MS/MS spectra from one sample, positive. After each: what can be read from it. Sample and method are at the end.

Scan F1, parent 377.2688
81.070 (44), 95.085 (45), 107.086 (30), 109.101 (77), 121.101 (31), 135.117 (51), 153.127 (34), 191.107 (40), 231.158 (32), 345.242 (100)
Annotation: The ion is C23H37O4+. (p = 0.91). RT = 11.3 min.
Fragment ions: 81.070 C6H9+; 95.085 C7H11+; 107.086 C8H11+; 109.101 C8H13+; 135.117 C10H15+; 153.127 C10H17O+; 191.107 C12H15O2+; 231.158 C12H23O4+; 345.242 C22H33O3+ loss of CH4O

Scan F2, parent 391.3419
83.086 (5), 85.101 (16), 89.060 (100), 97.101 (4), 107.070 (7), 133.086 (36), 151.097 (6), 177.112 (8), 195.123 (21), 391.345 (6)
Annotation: The ion is C22H47O5+. Class: Organooxygen compounds. (p = 1.00). RT = 11.4 min.
Fragment ions: 83.086 C6H11+; 85.101 C6H13+; 97.101 C7H13+; 107.070 C4H11O3+; 151.097 C6H15O4+; 195.123 C8H19O5+; 391.345 C22H47O5+ precursor

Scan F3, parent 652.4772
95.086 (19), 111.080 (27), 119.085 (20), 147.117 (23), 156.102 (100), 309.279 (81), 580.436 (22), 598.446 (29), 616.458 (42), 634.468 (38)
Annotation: The ion is C37H66NO8+. (p = 0.97). RT = 11.5 min.
Fragment ions: 95.086 C7H11+; 111.080 C7H11O+; 119.085 C9H11+; 147.117 C11H15+; 156.102 C8H14NO2+; 309.279 C20H37O2+; 580.436 C37H58NO4+ loss of H8O4; 598.446 C37H60NO5+ loss of 3 H2O; 616.458 C37H62NO6+ loss of 2 H2O; 634.468 C37H64NO7+ loss of H2O

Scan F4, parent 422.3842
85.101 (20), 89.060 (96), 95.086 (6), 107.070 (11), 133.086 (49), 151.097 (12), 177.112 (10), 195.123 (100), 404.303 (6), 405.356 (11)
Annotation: Likely formula C23H48O5 ([M+NH4]+, ion C23H52NO5+). (p = 0.95). RT = 11.5 min.
Structure candidates for C23H48O5 [M+NH4]+, most likely first: 2-[2-[2-(2-pentadecoxyethoxy)ethoxy]ethoxy]ethanol, CCCCCCCCCCCCCCCOCCOCCOCCOCCO 0.52; something else 0.48
Fragment ions: 85.101 C6H13+; 95.086 C7H11+; 107.070 C4H11O3+; 151.097 C6H15O4+; 195.123 C8H19O5+; 405.356 C23H49O5+ loss of NH3

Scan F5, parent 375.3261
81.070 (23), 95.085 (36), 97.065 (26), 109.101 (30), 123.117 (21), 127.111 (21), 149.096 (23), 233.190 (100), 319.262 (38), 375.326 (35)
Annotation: The ion is C25H43O2+. (p = 0.94). RT = 11.6 min.
Fragment ions: 81.070 C6H9+; 95.085 C7H11+; 97.065 C6H9O+; 109.101 C8H13+; 123.117 C9H15+; 127.111 C8H15O+; 149.096 C10H13O+; 233.190 C16H25O+; 319.262 C21H35O2+ loss of C4H8; 375.326 C25H43O2+ precursor

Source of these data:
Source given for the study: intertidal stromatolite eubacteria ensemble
Mass spectrometer: Q Exactive
Study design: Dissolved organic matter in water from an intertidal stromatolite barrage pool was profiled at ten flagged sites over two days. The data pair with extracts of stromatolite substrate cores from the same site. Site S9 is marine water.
This injection: material: pool water (dissolved organic matter); method: C18 reverse phase, positive ESI, Q Exactive; site: S8; setting: stromatolite barrage pool
Data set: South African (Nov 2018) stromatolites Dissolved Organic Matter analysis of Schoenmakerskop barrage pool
